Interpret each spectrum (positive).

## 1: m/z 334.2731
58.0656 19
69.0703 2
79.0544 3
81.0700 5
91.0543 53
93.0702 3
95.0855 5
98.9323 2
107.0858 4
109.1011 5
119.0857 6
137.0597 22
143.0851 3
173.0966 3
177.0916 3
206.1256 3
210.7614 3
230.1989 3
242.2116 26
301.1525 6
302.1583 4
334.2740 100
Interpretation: C21H36NO2+; most likely C21H36NO2 as [M]+. No structure assigned. Likely class: Benzene and substituted derivatives. Observed at 4.4 min.
Possible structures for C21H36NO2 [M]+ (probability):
- C[N+](C)(CCCCCCCCCCCC(=O)O)Cc1ccccc1 (in silico), p=0.22
- not listed, p=0.78
Peak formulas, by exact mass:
- 334.2740 C21H36NO2+ (precursor)
- 242.2116 C14H28NO2+ loss of C7H8
- 177.0916 C11H13O2+ loss of C10H23N
- 173.0966 C12H13O+ loss of C9H23NO
- 143.0851 C11H11+ loss of C10H25NO2
- 137.0597 C8H9O2+ loss of C13H27N
- 119.0857 C9H11+
- 109.1011 C8H13+
- 107.0858 C8H11+
- 95.0855 C7H11+
- 93.0702 C7H9+
- 91.0543 C7H7+
- 81.0700 C6H9+
- 79.0544 C6H7+
- 69.0703 C5H9+
- 58.0656 C3H8N+

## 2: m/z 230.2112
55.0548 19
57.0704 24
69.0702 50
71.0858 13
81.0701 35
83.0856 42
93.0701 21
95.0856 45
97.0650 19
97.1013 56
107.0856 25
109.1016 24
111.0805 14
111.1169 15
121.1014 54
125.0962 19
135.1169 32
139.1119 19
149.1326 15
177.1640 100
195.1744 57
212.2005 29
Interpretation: Composition C13H28NO2+; not identified further. Likely class: Fatty Acyls. Observed at 4.4 min.
Peak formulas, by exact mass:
- 212.2005 C13H26NO+ loss of H2O
- 195.1744 C13H23O+ loss of H2O + NH3
- 177.1640 C13H21+ loss of 2 H2O + NH3
- 149.1326 C11H17+ loss of C2H11NO2
- 135.1169 C10H15+ loss of C3H13NO2
- 125.0962 C8H13O+ loss of C5H15NO
- 121.1014 C9H13+ loss of C4H15NO2
- 111.1169 C8H15+ loss of C5H13NO2
- 111.0805 C7H11O+ loss of C6H17NO
- 109.1016 C8H13+ loss of C5H15NO2
- 107.0856 C8H11+ loss of C5H17NO2
- 97.1013 C7H13+ loss of C6H15NO2
- 97.0650 C6H9O+ loss of C7H19NO
- 95.0856 C7H11+ loss of C6H17NO2
- 93.0701 C7H9+ loss of C6H19NO2
- 83.0856 C6H11+ loss of C7H17NO2
- 81.0701 C6H9+ loss of C7H19NO2
- 71.0858 C5H11+ loss of C8H17NO2
- 69.0702 C5H9+ loss of C8H19NO2
- 57.0704 C4H9+ loss of C9H19NO2
- 55.0548 C4H7+ loss of C9H21NO2

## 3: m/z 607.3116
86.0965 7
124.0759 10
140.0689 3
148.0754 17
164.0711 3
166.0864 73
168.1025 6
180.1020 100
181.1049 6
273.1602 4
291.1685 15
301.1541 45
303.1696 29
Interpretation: Composition C33H43N4O7+; not identified further. Likely class: Tetrapyrroles and derivatives. Observed at 4.4 min.
Peak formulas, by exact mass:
- 303.1696 C17H23N2O3+
- 301.1541 C17H21N2O3+
- 180.1020 C10H14NO2+
- 168.1025 C9H14NO2+
- 166.0864 C9H12NO2+
- 148.0754 C9H10NO+
- 124.0759 C7H10NO+
- 86.0965 C5H12N+
